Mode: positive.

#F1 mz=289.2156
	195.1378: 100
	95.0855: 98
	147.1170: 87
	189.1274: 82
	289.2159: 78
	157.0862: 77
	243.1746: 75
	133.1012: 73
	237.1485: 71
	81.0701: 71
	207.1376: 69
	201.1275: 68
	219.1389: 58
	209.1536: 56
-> Ion formula C19H29O2+; adduct and structure open. (p = 1.00). It comes off at 3.3 min.
Peak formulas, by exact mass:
81.0701: C6H9+
95.0855: C7H11+
133.1012: C10H13+
147.1170: C11H15+
189.1274: C13H17O+
195.1378: C12H19O2+ (loss of C7H10)
201.1275: C14H17O+ (loss of C5H12O)
207.1376: C13H19O2+ (loss of C6H10)
209.1536: C13H21O2+ (loss of C6H8)
219.1389: C14H19O2+ (loss of C5H10)
243.1746: C17H23O+ (loss of C2H6O)
289.2159: C19H29O2+ (precursor)

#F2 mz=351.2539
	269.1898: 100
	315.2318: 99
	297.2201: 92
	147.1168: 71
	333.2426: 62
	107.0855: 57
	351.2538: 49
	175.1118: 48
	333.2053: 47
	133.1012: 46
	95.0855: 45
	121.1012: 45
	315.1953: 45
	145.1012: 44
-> Likely formula C21H34O4 ([M+H]+, ion C21H35O4+). (p = 0.92). It comes off at 3.4 min.
Possible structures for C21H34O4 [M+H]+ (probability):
30% 3alpha,20alpha,21-Trihydroxy-5beta-pregnane-11-one, CC12CC(=O)C3C(CCC4CC(O)CCC43C)C1CCC2C(O)CO
7% Pregnanetriolone, CC(O)C1(O)CCC2C3CCC4CC(O)CCC4(C)C3C(=O)CC21C
63% none of these
Peak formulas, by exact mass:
95.0855: C7H11+
107.0855: C8H11+
121.1012: C9H13+
133.1012: C10H13+
145.1012: C11H13+
147.1168: C11H15+
175.1118: C12H15O+
269.1898: C19H25O+ (loss of C2H10O3)
297.2201: C21H29O+ (loss of 3 H2O)
315.2318: C21H31O2+ (loss of 2 H2O)
333.2426: C21H33O3+ (loss of H2O)
351.2538: C21H35O4+ (precursor)

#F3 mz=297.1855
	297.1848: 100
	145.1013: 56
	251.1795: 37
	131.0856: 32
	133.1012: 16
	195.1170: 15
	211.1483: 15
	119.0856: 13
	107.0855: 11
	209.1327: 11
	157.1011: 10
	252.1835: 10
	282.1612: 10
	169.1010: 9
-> Ion formula C20H25O2+; adduct and structure open. (p = 1.00). It comes off at 3.4 min.
Peak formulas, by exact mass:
107.0855: C8H11+
119.0856: C9H11+
131.0856: C10H11+
133.1012: C10H13+
145.1013: C11H13+
157.1011: C12H13+
169.1010: C13H13+
195.1170: C15H15+
209.1327: C16H17+ (loss of C4H8O2)
211.1483: C16H19+ (loss of C4H6O2)
251.1795: C19H23+ (loss of CH2O2)
282.1612: C19H22O2+•
297.1848: C20H25O2+ (precursor)

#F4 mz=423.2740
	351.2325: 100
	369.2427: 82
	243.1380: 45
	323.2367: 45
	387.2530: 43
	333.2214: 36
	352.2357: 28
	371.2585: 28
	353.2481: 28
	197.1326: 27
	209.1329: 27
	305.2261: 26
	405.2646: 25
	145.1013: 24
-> Likely formula C24H38O6 ([M+H]+, ion C24H39O6+). (p = 0.96). It comes off at 3.4 min.
Possible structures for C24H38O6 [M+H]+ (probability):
9% CC(CCC(=O)O)C1CCC2C3C(=O)C(O)C4CC(O)CCC4(C)C3CC(O)C12C
8% CC(CCC(=O)O)C1CCC2C3C(O)CC4CC(O)CCC4(C)C3C(=O)C(O)C12C
83% none of these
Peak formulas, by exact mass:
145.1013: C11H13+
197.1326: C15H17+
209.1329: C16H17+
305.2261: C23H29+
323.2367: C23H31O+
333.2214: C24H29O+ (loss of H10O5)
351.2325: C24H31O2+ (loss of H8O4)
369.2427: C24H33O3+ (loss of 3 H2O)
387.2530: C24H35O4+ (loss of 2 H2O)
405.2646: C24H37O5+ (loss of H2O)

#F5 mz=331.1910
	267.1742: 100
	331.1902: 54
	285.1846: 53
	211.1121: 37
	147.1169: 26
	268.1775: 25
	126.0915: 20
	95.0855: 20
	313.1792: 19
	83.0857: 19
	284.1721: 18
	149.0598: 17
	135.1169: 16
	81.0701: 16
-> Likely formula C20H26O4 ([M+H]+, ion C20H27O4+). (p = 0.83). It comes off at 3.4 min.
Possible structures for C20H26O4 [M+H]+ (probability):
35% 15-Hydroxy-7-oxodehydroabietic acid, CC(C)(O)c1ccc2c(c1)C(=O)CC1C(C)(C(=O)O)CCCC21C
9% C=C1C(=O)C23CCC4C(C)(C(=O)O)CCCC4(C)C2=CCC1(O)C3
7% C=C(CO)c1ccc2c(c1)C(O)CC1C(C)(C(=O)O)CCCC21C
4% C=C1C(=O)C23CC1CC=C2C1(C)CCCC(C)(C(=O)O)C1C(O)C3
45% none of these
Peak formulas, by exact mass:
81.0701: C6H9+
83.0857: C6H11+
95.0855: C7H11+
135.1169: C10H15+
147.1169: C11H15+
149.0598: C9H9O2+
211.1121: C15H15O+
267.1742: C19H23O+ (loss of CH2O2 + H2O)
285.1846: C19H25O2+ (loss of CH2O2)
313.1792: C20H25O3+ (loss of H2O)
331.1902: C20H27O4+ (precursor)

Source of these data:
Organism: Rattus norvegicus
Acquired on: Q Exactive
Material: feces
Dataset: ONR RatStudy
Tags: Sleep Deprivation
